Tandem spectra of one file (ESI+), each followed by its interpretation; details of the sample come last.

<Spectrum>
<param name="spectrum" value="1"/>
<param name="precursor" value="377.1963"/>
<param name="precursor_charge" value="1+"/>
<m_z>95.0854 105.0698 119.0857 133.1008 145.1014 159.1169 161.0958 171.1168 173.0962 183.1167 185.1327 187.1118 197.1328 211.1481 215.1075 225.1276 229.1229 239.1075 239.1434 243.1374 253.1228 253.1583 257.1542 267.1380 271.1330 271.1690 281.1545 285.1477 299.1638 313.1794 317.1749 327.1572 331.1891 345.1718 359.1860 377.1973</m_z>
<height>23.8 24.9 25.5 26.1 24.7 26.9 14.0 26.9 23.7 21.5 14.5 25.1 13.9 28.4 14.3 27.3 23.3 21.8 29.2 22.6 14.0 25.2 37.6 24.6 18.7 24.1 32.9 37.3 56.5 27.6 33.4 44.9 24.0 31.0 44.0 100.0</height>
<assignment>"C7H11+" "C8H9+" "C9H11+" "C10H13+" "C11H13+" "C12H15+" "C11H13O+" "C13H15+" "C12H13O+" "C14H15+" "C14H17+" "C13H15O+" "C15H17+" "C16H19+" "C14H15O2+" "C16H17O+" "C15H17O2+" "" "C17H19O+" "C16H19O2+" "" "C18H21O+" "C17H21O2+" "C18H19O2+" "C17H19O3+" "C18H23O2+" "C19H21O2+ (loss of C2H8O4)" "C18H21O3+ (loss of C3H8O3)" "C19H23O3+ (loss of C2H6O3)" "C20H25O3+ (loss of CH2O2 + H2O)" "C19H25O4+ (loss of C2H4O2)" "" "C20H27O4+ (loss of CH2O2)" "" "C21H27O5+ (loss of H2O)" "C21H29O6+ (precursor)"</assignment>
</Spectrum>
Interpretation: Ion C21H29O6+, likely [M+H]+ of C21H28O6; structure open. Confidence 0.91. RT = 540 s

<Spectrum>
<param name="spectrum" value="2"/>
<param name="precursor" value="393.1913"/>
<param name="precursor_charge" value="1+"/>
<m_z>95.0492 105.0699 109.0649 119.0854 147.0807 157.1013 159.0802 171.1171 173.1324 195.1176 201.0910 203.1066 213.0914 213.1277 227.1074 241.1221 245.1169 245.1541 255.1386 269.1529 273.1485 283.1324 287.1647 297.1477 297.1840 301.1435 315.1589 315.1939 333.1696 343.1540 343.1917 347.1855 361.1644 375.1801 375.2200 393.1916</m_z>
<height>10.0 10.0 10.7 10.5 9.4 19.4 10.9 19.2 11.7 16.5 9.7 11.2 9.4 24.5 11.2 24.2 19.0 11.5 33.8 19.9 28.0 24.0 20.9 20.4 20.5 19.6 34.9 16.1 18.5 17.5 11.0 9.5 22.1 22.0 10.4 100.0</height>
<assignment>"C6H7O+" "C8H9+" "C7H9O+" "C9H11+" "C10H11O+" "C12H13+" "C11H11O+" "C13H15+" "C13H17+" "C15H15+" "C13H13O2+" "C13H15O2+" "C14H13O2+" "C15H17O+" "C15H15O2+" "C16H17O2+" "C15H17O3+" "C16H21O2+" "C17H19O2+" "C18H21O2+" "C17H21O3+" "C18H19O3+" "C18H23O3+" "C19H21O3+ (loss of C2H8O4)" "C20H25O2+ (loss of CH4O5)" "C18H21O4+ (loss of C3H8O3)" "C19H23O4+ (loss of C2H6O3)" "" "C19H25O5+ (loss of C2H4O2)" "C20H23O5+ (loss of CH6O2)" "" "C20H27O5+ (loss of CH2O2)" "C20H25O6+ (loss of CH4O)" "C21H27O6+ (loss of H2O)" "" "C21H29O7+ (precursor)"</assignment>
</Spectrum>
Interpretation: Ion C21H29O7+, likely [M+H]+ of C21H28O7; structure open. Confidence 0.83. RT = 542 s

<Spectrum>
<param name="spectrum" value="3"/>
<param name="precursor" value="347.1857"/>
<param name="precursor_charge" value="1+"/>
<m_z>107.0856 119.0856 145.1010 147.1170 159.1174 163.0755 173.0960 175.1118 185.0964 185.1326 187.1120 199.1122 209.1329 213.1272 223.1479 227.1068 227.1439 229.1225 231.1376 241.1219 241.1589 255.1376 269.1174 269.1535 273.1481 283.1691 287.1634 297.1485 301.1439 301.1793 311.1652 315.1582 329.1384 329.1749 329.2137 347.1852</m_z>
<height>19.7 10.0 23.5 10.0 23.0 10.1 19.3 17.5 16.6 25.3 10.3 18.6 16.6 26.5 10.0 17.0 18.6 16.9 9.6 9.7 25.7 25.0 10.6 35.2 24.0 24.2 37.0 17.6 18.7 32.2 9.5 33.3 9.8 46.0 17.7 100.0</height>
<assignment>"C8H11+" "C9H11+" "C11H13+" "C11H15+" "C12H15+" "C10H11O2+" "C12H13O+" "C12H15O+" "C13H13O+" "C14H17+" "C13H15O+" "C14H15O+" "C16H17+" "C15H17O+" "C17H19+" "C15H15O2+" "C16H19O+" "C15H17O2+" "C15H19O2+" "C16H17O2+" "C17H21O+" "C17H19O2+ (loss of C3H8O3)" "C17H17O3+ (loss of C3H10O2)" "C18H21O2+ (loss of C2H6O3)" "C17H21O3+ (loss of C3H6O2)" "C19H23O2+ (loss of CH2O2 + H2O)" "C18H23O3+ (loss of C2H4O2)" "C19H21O3+ (loss of CH6O2)" "C18H21O4+ (loss of C2H6O)" "C19H25O3+ (loss of CH2O2)" "C20H23O3+ (loss of 2 H2O)" "C19H23O4+ (loss of CH4O)" "" "C20H25O4+ (loss of H2O)" "" "C20H27O5+ (precursor)"</assignment>
</Spectrum>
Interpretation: The ion is C20H27O5+. Confidence 1.00. RT = 542 s

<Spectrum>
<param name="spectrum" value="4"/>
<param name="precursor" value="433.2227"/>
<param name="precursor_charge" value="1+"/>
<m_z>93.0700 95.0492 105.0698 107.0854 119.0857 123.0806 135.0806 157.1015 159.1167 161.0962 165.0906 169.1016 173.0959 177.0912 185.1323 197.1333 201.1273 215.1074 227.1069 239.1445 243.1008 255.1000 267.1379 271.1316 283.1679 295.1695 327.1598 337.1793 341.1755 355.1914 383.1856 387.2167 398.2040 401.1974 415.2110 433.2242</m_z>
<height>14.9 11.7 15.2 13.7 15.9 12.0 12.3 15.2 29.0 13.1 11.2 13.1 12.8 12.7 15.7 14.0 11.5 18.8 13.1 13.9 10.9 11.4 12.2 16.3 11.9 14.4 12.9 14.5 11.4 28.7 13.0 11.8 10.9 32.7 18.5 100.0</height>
<assignment>"C7H9+" "C6H7O+" "C8H9+" "C8H11+" "C9H11+" "C8H11O+" "C9H11O+" "C12H13+" "C12H15+" "C11H13O+" "C10H13O2+" "C13H13+" "C12H13O+" "C11H13O2+" "C14H17+" "C15H17+" "C14H17O+" "C14H15O2+" "C15H15O2+" "" "C15H15O3+" "" "C18H19O2+" "" "" "C20H23O2+" "C20H23O4+" "C22H25O3+ (loss of C2H8O4)" "C21H25O4+ (loss of C3H8O3)" "C22H27O4+ (loss of C2H6O3)" "C23H27O5+ (loss of CH6O2)" "C23H31O5+ (loss of CH2O2)" "" "C23H29O6+ (loss of CH4O)" "C24H31O6+ (loss of H2O)" "C24H33O7+ (precursor)"</assignment>
</Spectrum>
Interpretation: The ion is C24H33O7+. Confidence 0.99. RT = 546 s.
Ranked candidates for C24H32O7 [M+H]+: 0.23 Eplerenone hydroxy acid, COC(=O)C1CC2=CC(=O)CCC2(C)C23OC2CC2(C)C(CCC2(O)CCC(=O)O)C13 | 0.10 Chrolactomycin, C=C1C(=O)C2(OC)C(=O)OC34CC(C)C(C(=O)O)=CC3CCCC(C)CC(C)C1OC24 | 0.67 none of these

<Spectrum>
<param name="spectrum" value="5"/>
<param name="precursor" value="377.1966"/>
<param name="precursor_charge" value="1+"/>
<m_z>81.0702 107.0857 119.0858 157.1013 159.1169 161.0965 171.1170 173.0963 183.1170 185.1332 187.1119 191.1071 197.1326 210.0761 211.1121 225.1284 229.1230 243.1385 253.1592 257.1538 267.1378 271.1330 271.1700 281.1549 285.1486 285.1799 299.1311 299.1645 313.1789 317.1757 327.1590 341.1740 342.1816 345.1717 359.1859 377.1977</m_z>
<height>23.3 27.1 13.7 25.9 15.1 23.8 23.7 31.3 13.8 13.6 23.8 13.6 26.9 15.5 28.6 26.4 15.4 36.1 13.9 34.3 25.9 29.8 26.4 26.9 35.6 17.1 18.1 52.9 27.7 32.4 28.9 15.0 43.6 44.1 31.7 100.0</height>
<assignment>"C6H9+" "C8H11+" "C9H11+" "C12H13+" "C12H15+" "C11H13O+" "C13H15+" "C12H13O+" "C14H15+" "C14H17+" "C13H15O+" "C12H15O2+" "C15H17+" "" "C15H15O+" "C16H17O+" "C15H17O2+" "C16H19O2+" "C18H21O+" "C17H21O2+" "C18H19O2+" "C17H19O3+" "C18H23O2+" "" "C18H21O3+ (loss of C3H8O3)" "" "" "C19H23O3+ (loss of C2H6O3)" "C20H25O3+ (loss of CH2O2 + H2O)" "C19H25O4+ (loss of C2H4O2)" "C20H23O4+ (loss of CH6O2)" "C21H25O4+ (loss of 2 H2O)" "C21H26O4+•" "" "C21H27O5+ (loss of H2O)" "C21H29O6+ (precursor)"</assignment>
</Spectrum>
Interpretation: The ion is C21H29O6+. Likely class: Prenol lipids. Confidence 1.00. RT = 546 s

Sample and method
Source given for the study: environmental samples
MS platform: Q Exactive
Method: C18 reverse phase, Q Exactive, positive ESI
Extract: solid phase extraction (PPL), methanol
Material: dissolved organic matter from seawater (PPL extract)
Study: Lab ETNP 2017 and 2018
Tags: DOM, marine metabolomes
